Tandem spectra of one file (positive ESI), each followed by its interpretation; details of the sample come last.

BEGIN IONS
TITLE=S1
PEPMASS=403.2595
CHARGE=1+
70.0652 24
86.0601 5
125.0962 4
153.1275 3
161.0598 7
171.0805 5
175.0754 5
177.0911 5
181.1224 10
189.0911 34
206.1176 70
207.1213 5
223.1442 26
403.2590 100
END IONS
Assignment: C23H35N2O4+; most likely C23H34N2O4 as [M+H]+. No structure assigned. Retention 4.0 min.
Peaks: 403.2590 = C23H35N2O4+ precursor | 223.1442 = C12H19N2O2+ | 206.1176 = C12H16NO2+ | 189.0911 = C12H13O2+ | 181.1224 = C11H17O2+ | 177.0911 = C11H13O2+ | 175.0754 = C11H11O2+ | 171.0805 = C12H11O+ | 161.0598 = C10H9O2+ | 153.1275 = C10H17O+ | 125.0962 = C8H13O+ | 86.0601 = C4H8NO+ | 70.0652 = C4H8N+

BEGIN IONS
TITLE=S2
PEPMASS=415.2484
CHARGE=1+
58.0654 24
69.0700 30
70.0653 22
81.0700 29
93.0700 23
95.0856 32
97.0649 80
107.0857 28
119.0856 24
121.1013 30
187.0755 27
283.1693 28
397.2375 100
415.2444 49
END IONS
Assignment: Formula only (level 4): ion C25H35O5+; adduct uncertain. Retention 4.0 min.
Peaks: 415.2444 = C25H35O5+ precursor | 397.2375 = C25H33O4+ | 283.1693 = C19H23O2+ | 187.0755 = C12H11O2+ | 121.1013 = C9H13+ | 119.0856 = C9H11+ | 107.0857 = C8H11+ | 97.0649 = C6H9O+ | 95.0856 = C7H11+ | 93.0700 = C7H9+ | 81.0700 = C6H9+ | 69.0700 = C5H9+

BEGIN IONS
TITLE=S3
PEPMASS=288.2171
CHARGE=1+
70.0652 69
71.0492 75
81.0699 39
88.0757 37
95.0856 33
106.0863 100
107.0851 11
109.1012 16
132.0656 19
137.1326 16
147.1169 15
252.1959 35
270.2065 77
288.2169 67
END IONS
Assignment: Ion formula C15H30NO4+; adduct and structure open. Retention 4.0 min.
Peaks: 288.2169 = C15H30NO4+ precursor | 270.2065 = C15H28NO3+ | 252.1959 = C15H26NO2+ | 147.1169 = C11H15+ | 137.1326 = C10H17+ | 132.0656 = C5H10NO3+ | 109.1012 = C8H13+ | 107.0851 = C8H11+ | 106.0863 = C4H12NO2+ | 95.0856 = C7H11+ | 88.0757 = C4H10NO+ | 81.0699 = C6H9+ | 71.0492 = C4H7O+ | 70.0652 = C4H8N+

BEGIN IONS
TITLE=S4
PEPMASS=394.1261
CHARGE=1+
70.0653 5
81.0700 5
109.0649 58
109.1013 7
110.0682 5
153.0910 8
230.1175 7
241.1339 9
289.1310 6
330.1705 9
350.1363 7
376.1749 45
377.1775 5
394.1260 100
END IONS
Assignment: C20H21NNaO6+; most likely C20H21NO6 as [M+Na]+. No structure assigned. Another ion of the same compound would help confirm this. Retention 4.0 min.
Peaks: 394.1260 = C20H21NNaO6+ precursor | 350.1363 = C19H21NNaO4+ | 230.1175 = C14H16NO2+ | 153.0910 = C9H13O2+ | 109.1013 = C8H13+ | 109.0649 = C7H9O+ | 81.0700 = C6H9+ | 70.0653 = C4H8N+

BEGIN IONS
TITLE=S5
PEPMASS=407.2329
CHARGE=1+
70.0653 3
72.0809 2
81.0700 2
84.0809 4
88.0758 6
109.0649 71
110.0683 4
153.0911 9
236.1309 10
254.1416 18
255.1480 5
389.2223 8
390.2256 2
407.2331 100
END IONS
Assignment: Ion formula C25H31N2O3+; adduct and structure open. Retention 4.0 min.
Peaks: 407.2331 = C25H31N2O3+ precursor | 389.2223 = C25H29N2O2+ | 254.1416 = C16H18N2O+• | 236.1309 = C16H16N2+• | 153.0911 = C9H13O2+ | 109.0649 = C7H9O+ | 88.0758 = C4H10NO+ | 84.0809 = C5H10N+

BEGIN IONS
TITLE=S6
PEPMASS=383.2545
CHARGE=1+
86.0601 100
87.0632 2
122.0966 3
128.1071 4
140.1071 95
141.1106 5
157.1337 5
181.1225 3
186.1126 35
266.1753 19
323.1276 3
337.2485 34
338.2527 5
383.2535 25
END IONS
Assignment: C20H35N2O5+; most likely C20H34N2O5 as [M+H]+. No structure assigned. Retention 4.1 min.
Peaks: 383.2535 = C20H35N2O5+ precursor | 337.2485 = C19H33N2O3+ | 266.1753 = C15H24NO3+ | 186.1126 = C9H16NO3+ | 157.1337 = C8H17N2O+ | 140.1071 = C8H14NO+ | 86.0601 = C4H8NO+

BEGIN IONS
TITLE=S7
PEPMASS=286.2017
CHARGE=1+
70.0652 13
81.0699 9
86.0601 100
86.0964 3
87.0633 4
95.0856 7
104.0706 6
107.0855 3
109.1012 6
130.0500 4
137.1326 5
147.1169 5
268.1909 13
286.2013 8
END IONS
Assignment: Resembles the [M+H]+ spectrum of 3-hydroxynonanoyl GABA (CCCCCCC(O)CC(=O)NCCCC(=O)O, m/z 260.1856); the precursor differs by +C2H2. Formula C15H27NO4, [M+H]+. The link is tentative. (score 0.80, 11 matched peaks). Retention 4.1 min.
Peaks: 286.2013 = C15H28NO4+ precursor | 268.1909 = C15H26NO3+ | 147.1169 = C11H15+ | 137.1326 = C10H17+ | 130.0500 = C5H8NO3+ | 107.0855 = C8H11+ | 104.0706 = C4H10NO2+ | 95.0856 = C7H11+ | 86.0601 = C4H8NO+ | 81.0699 = C6H9+

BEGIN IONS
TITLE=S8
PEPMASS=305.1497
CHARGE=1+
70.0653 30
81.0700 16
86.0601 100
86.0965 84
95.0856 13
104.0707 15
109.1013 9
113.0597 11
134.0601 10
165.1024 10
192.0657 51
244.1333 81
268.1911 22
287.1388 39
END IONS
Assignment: C16H21N2O4+; most likely C16H20N2O4 as [M+H]+. No structure assigned. Retention 4.1 min.
Peaks: 287.1388 = C16H19N2O3+ | 244.1333 = C15H18NO2+ | 192.0657 = C10H10NO3+ | 165.1024 = C9H13N2O+ | 134.0601 = C8H8NO+ | 113.0597 = C6H9O2+ | 109.1013 = C8H13+ | 104.0707 = C4H10NO2+ | 95.0856 = C7H11+ | 86.0965 = C5H12N+ | 86.0601 = C4H8NO+ | 81.0700 = C6H9+ | 70.0653 = C4H8N+

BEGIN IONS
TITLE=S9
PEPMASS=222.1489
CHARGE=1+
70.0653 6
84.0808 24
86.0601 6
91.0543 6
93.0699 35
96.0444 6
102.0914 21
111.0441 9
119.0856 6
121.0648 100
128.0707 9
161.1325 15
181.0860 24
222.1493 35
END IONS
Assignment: Ion formula C13H20NO2+; adduct and structure open. Retention 4.2 min.
Peaks: 222.1493 = C13H20NO2+ precursor | 161.1325 = C12H17+ | 128.0707 = C6H10NO2+ | 121.0648 = C8H9O+ | 119.0856 = C9H11+ | 111.0441 = C6H7O2+ | 102.0914 = C5H12NO+ | 96.0444 = C5H6NO+ | 93.0699 = C7H9+ | 91.0543 = C7H7+ | 86.0601 = C4H8NO+ | 84.0808 = C5H10N+ | 70.0653 = C4H8N+

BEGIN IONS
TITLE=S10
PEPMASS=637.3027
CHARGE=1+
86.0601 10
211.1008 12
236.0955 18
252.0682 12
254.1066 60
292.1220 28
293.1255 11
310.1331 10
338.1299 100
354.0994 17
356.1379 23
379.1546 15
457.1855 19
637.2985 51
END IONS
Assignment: C30H38FN10O5+ fits the precursor and fragments; [M+H]+ of C30H37FN10O5. Structure not assigned. Retention 4.2 min.
Peaks: 637.2985 = C30H38FN10O5+ precursor | 310.1331 = C21H16N3+ | 292.1220 = C15H17FN2O3+• | 254.1066 = C12H15FN2O3+• | 252.0682 = C13H7FN5+ | 86.0601 = C4H8NO+

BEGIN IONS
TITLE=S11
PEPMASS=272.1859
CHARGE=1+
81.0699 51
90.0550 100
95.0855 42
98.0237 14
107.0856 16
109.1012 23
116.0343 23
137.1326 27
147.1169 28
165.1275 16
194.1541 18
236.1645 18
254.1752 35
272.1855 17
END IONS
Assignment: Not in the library, but it fragments like 3-hydroxydecanoyl alanine (CCCCCCCC(O)CC(=O)NC(C)C(=O)O) offset by +12.0000 = +C. Ion C14H26NO4+, neutral C14H25NO4. The scaffold is a hypothesis. Retention 4.3 min.
Peaks: 272.1855 = C14H26NO4+ precursor | 254.1752 = C14H24NO3+ | 165.1275 = C11H17O+ | 147.1169 = C11H15+ | 137.1326 = C10H17+ | 109.1012 = C8H13+ | 107.0856 = C8H11+ | 95.0855 = C7H11+ | 90.0550 = C3H8NO2+ | 81.0699 = C6H9+

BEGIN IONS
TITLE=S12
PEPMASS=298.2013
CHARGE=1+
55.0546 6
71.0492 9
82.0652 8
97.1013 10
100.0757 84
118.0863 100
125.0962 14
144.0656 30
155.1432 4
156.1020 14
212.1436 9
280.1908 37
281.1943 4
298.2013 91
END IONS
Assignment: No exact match. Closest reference: 1-[2-(hydroxymethyl)pyrrolidin-1-yl]-2-methyldec-8-ene-1,3-dione, CC=CCCCCC(=O)C(C)C(=O)N1CCCC1CO ([M+H]+ 282.2064), shifted by +15.9949 (+O). So [M+H]+ of C16H27NO4. Suggests an extra oxygen (hydroxylated or oxidized form). The link is tentative. Retention 4.3 min.
Peaks: 298.2013 = C16H28NO4+ precursor | 280.1908 = C16H26NO3+ | 156.1020 = C8H14NO2+ | 155.1432 = C10H19O+ | 144.0656 = C6H10NO3+ | 125.0962 = C8H13O+ | 118.0863 = C5H12NO2+ | 100.0757 = C5H10NO+ | 97.1013 = C7H13+ | 82.0652 = C5H8N+ | 71.0492 = C4H7O+ | 55.0546 = C4H7+

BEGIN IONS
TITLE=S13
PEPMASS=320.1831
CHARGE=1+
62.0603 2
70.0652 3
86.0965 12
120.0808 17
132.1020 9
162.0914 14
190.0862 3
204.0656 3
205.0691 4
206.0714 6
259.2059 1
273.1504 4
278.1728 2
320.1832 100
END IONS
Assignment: C16H27NNaO4+; most likely C16H27NO4 as [M+Na]+. No structure assigned. Class: Pyrrolidines. Another ion of the same compound would help confirm this. Retention 4.3 min.
Peaks: 320.1832 = C16H27NNaO4+ precursor | 278.1728 = C14H25NNaO3+ | 162.0914 = C10H12NO+ | 132.1020 = C6H14NO2+ | 120.0808 = C8H10N+ | 86.0965 = C5H12N+ | 70.0652 = C4H8N+ | 62.0603 = C2H8NO+

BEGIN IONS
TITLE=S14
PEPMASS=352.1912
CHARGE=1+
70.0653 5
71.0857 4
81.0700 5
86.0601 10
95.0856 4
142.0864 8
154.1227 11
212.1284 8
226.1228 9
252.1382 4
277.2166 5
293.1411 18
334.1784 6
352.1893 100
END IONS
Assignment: Tentative composition C22H26NO3+. Retention 4.3 min.
Peaks: 352.1893 = C22H26NO3+ precursor | 293.1411 = C19H19NO2+• | 252.1382 = C17H18NO+ | 226.1228 = C15H16NO+ | 212.1284 = C11H18NO3+ | 154.1227 = C9H16NO+ | 142.0864 = C7H12NO2+ | 95.0856 = C7H11+ | 86.0601 = C4H8NO+ | 81.0700 = C6H9+ | 71.0857 = C5H11+ | 70.0653 = C4H8N+

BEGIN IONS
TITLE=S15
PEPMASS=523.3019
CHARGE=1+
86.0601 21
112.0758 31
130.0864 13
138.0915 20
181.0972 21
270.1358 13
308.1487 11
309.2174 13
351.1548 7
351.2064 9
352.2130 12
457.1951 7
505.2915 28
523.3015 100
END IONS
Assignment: The ion is best explained as C27H43N2O8+. Retention 4.3 min.
Peaks: 523.3015 = C27H43N2O8+ precursor | 505.2915 = C27H41N2O7+ | 352.2130 = C19H30NO5+ | 351.1548 = C17H23N2O6+ | 309.2174 = C17H29N2O3+ | 308.1487 = C16H22NO5+ | 270.1358 = C16H18N2O2+• | 181.0972 = C9H13N2O2+ | 138.0915 = C8H12NO+ | 130.0864 = C6H12NO2+ | 112.0758 = C6H10NO+ | 86.0601 = C4H8NO+

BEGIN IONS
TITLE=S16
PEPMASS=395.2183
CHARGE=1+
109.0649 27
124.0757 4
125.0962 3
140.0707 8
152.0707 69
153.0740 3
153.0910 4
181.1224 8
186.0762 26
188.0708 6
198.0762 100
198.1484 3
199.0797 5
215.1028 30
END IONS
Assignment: C20H31N2O6+ fits the precursor and fragments; [M+H]+ of C20H30N2O6. Structure not assigned. Retention 4.4 min.
Peaks: 215.1028 = C9H15N2O4+ | 198.0762 = C9H12NO4+ | 188.0708 = C11H10NO2+ | 186.0762 = C8H12NO4+ | 181.1224 = C11H17O2+ | 152.0707 = C8H10NO2+ | 140.0707 = C7H10NO2+ | 109.0649 = C7H9O+

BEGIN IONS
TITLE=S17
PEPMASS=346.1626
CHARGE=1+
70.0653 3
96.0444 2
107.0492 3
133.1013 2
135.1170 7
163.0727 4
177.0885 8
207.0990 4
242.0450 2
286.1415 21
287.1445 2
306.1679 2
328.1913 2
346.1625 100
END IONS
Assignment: C17H25NNaO5+; most likely C17H25NO5 as [M+Na]+. No structure assigned. Retention 4.4 min.
Peaks: 346.1625 = C17H25NNaO5+ precursor | 286.1415 = C15H21NNaO3+ | 207.0990 = C10H16NaO3+ | 177.0885 = C9H14NaO2+ | 163.0727 = C8H12NaO2+ | 135.1170 = C10H15+ | 133.1013 = C10H13+ | 107.0492 = C7H7O+ | 96.0444 = C5H6NO+ | 70.0653 = C4H8N+

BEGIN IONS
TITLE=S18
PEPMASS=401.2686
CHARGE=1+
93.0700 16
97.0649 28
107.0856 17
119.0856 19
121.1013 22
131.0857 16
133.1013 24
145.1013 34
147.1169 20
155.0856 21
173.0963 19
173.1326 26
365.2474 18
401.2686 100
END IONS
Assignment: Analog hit: Iloprost | CC#CCC(C)C(O)C=CC1C(O)CC2CC(=CCCCC(=O)O)CC21 | [M+H-H2O]+ | delta +58.0419 | +C3H6O. That gives C25H37O4+. The link is tentative. Retention 4.4 min.
Peaks: 401.2686 = C25H37O4+ precursor | 365.2474 = C25H33O2+ | 173.1326 = C13H17+ | 155.0856 = C12H11+ | 147.1169 = C11H15+ | 145.1013 = C11H13+ | 133.1013 = C10H13+ | 131.0857 = C10H11+ | 121.1013 = C9H13+ | 119.0856 = C9H11+ | 107.0856 = C8H11+ | 93.0700 = C7H9+

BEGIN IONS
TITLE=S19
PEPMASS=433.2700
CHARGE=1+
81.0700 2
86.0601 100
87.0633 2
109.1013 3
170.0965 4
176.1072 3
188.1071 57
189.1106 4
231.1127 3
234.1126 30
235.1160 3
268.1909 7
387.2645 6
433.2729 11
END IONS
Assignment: Ion formula C24H37N2O5+; adduct and structure open. Retention 4.4 min.
Peaks: 433.2729 = C24H37N2O5+ precursor | 387.2645 = C23H35N2O3+ | 268.1909 = C15H26NO3+ | 234.1126 = C13H16NO3+ | 188.1071 = C12H14NO+ | 170.0965 = C12H12N+ | 86.0601 = C4H8NO+

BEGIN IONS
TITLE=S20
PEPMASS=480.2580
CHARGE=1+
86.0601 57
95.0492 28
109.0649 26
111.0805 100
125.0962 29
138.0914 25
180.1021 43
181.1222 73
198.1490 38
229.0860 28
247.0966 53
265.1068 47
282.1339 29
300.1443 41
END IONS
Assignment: Ion formula C25H38NO8+; adduct and structure open. Retention 4.4 min.
Peaks: 300.1443 = C14H22NO6+ | 282.1339 = C14H20NO5+ | 265.1068 = C14H17O5+ | 247.0966 = C14H15O4+ | 229.0860 = C14H13O3+ | 198.1490 = C11H20NO2+ | 181.1222 = C11H17O2+ | 180.1021 = C10H14NO2+ | 138.0914 = C8H12NO+ | 125.0962 = C8H13O+ | 111.0805 = C7H11O+ | 109.0649 = C7H9O+ | 95.0492 = C6H7O+ | 86.0601 = C4H8NO+

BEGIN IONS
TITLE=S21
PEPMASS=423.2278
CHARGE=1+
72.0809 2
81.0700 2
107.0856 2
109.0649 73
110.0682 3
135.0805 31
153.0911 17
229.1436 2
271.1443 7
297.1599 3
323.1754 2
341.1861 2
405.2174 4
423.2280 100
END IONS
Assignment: C25H31N2O4+; most likely C25H30N2O4 as [M+H]+. No structure assigned. Retention 4.4 min.
Peaks: 423.2280 = C25H31N2O4+ precursor | 405.2174 = C25H29N2O3+ | 297.1599 = C18H21N2O2+ | 271.1443 = C16H19N2O2+ | 153.0911 = C9H13O2+ | 135.0805 = C9H11O+ | 109.0649 = C7H9O+

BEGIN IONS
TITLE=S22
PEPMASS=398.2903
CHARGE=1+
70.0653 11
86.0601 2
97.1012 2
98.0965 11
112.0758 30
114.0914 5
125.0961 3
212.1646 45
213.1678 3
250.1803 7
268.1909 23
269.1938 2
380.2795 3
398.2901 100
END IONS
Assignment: C22H40NO5+; most likely C22H39NO5 as [M+H]+. No structure assigned. Retention 4.4 min.
Peaks: 398.2901 = C22H40NO5+ precursor | 380.2795 = C22H38NO4+ | 268.1909 = C15H26NO3+ | 250.1803 = C15H24NO2+ | 212.1646 = C12H22NO2+ | 125.0961 = C8H13O+ | 114.0914 = C6H12NO+ | 112.0758 = C6H10NO+ | 98.0965 = C6H12N+ | 86.0601 = C4H8NO+ | 70.0653 = C4H8N+

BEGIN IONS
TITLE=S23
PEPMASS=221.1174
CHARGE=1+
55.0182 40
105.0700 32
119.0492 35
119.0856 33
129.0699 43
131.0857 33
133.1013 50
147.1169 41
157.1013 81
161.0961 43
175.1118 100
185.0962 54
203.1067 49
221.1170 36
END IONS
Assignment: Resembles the [M+H-2H2O]+ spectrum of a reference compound (C=C1C(=O)OC2C1CCC(C)C(CCC(=O)O)C2(C)O, m/z 247.1329); the precursor differs by -C2H2. That gives C13H17O3+. The link is tentative. Retention 4.5 min.
Peaks: 221.1170 = C13H17O3+ precursor | 203.1067 = C13H15O2+ | 185.0962 = C13H13O+ | 175.1118 = C12H15O+ | 161.0961 = C11H13O+ | 157.1013 = C12H13+ | 147.1169 = C11H15+ | 133.1013 = C10H13+ | 131.0857 = C10H11+ | 129.0699 = C10H9+ | 119.0856 = C9H11+ | 119.0492 = C8H7O+ | 105.0700 = C8H9+ | 55.0182 = C3H3O+

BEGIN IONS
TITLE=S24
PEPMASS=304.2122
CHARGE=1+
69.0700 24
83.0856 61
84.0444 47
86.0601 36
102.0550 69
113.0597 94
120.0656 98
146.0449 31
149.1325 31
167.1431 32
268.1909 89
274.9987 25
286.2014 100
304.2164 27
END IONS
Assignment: C15H30NO5+; most likely C15H29NO5 as [M+H]+. No structure assigned. Retention 4.5 min.
Peaks: 286.2014 = C15H28NO4+ | 268.1909 = C15H26NO3+ | 167.1431 = C11H19O+ | 149.1325 = C11H17+ | 146.0449 = C5H8NO4+ | 120.0656 = C4H10NO3+ | 113.0597 = C6H9O2+ | 102.0550 = C4H8NO2+ | 86.0601 = C4H8NO+ | 84.0444 = C4H6NO+ | 83.0856 = C6H11+ | 69.0700 = C5H9+

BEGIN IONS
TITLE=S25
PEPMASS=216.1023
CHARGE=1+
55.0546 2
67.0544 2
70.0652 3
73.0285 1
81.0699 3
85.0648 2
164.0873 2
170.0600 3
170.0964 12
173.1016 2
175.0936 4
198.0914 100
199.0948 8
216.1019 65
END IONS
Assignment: C13H14NO2+; most likely C13H13NO2 as [M+H]+. No structure assigned. Retention 4.5 min.
Peaks: 216.1019 = C13H14NO2+ precursor | 198.0914 = C13H12NO+ | 170.0964 = C12H12N+

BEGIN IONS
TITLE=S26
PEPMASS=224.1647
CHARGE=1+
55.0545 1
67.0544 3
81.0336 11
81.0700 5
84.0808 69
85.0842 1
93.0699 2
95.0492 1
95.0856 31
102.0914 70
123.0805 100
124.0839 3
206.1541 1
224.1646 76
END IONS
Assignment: Ion formula C13H22NO2+; adduct and structure open. Retention 4.5 min.
Peaks: 224.1646 = C13H22NO2+ precursor | 123.0805 = C8H11O+ | 102.0914 = C5H12NO+ | 95.0856 = C7H11+ | 84.0808 = C5H10N+ | 81.0700 = C6H9+ | 81.0336 = C5H5O+

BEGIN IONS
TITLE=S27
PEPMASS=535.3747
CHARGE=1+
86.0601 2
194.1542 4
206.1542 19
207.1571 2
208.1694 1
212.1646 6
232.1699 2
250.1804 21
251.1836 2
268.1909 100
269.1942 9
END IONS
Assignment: Ion formula C30H51N2O6+; adduct and structure open. Retention 4.6 min.
Peaks: 268.1909 = C15H26NO3+ | 250.1804 = C15H24NO2+ | 212.1646 = C12H22NO2+ | 206.1542 = C13H20NO+

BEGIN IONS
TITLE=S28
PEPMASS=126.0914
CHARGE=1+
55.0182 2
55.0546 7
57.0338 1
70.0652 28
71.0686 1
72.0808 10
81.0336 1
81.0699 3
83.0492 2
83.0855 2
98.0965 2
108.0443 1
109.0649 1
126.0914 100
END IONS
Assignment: Ion formula C7H12NO+; adduct and structure open. Possibly formed in the source. Retention 4.6 min.
Peaks: 126.0914 = C7H12NO+ precursor | 98.0965 = C6H12N+ | 83.0855 = C6H11+ | 83.0492 = C5H7O+ | 81.0699 = C6H9+ | 72.0808 = C4H10N+ | 70.0652 = C4H8N+ | 55.0546 = C4H7+ | 55.0182 = C3H3O+

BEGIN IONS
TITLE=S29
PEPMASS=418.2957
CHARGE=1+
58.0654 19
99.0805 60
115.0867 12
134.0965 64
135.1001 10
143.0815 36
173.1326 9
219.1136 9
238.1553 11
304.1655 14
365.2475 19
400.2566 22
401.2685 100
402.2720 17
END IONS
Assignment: Ion formula C25H40NO4+; adduct and structure open. Retention 4.6 min.
Peaks: 401.2685 = C25H37O4+ | 365.2475 = C25H33O2+ | 173.1326 = C13H17+ | 99.0805 = C6H11O+

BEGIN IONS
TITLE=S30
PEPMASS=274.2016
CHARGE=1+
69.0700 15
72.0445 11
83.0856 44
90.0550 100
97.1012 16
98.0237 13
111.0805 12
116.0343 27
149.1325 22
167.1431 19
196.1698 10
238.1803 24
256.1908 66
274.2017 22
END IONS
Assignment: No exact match. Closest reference: 3-hydroxyundecanoyl glycine, CCCCCCCCC(O)CC(=O)NCC(=O)O ([M+H]+ 260.1856), shifted by +14.0157 (+CH2). Likely C14H27NO4, observed as [M+H]+. Likely change: one more CH2 (methylated form or homolog). The link is tentative. Retention 4.7 min.
Peaks: 274.2017 = C14H28NO4+ precursor | 256.1908 = C14H26NO3+ | 196.1698 = C12H22NO+ | 167.1431 = C11H19O+ | 149.1325 = C11H17+ | 111.0805 = C7H11O+ | 97.1012 = C7H13+ | 90.0550 = C3H8NO2+ | 83.0856 = C6H11+ | 69.0700 = C5H9+

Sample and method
Organism listed for the study: Alternaria
Instrument: Q Exactive
Material: fungal culture extract
Method: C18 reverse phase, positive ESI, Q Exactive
Time: 3 weeks
Extract: ethyl acetate
Study: Chemical and Genetic Fungal Diversity
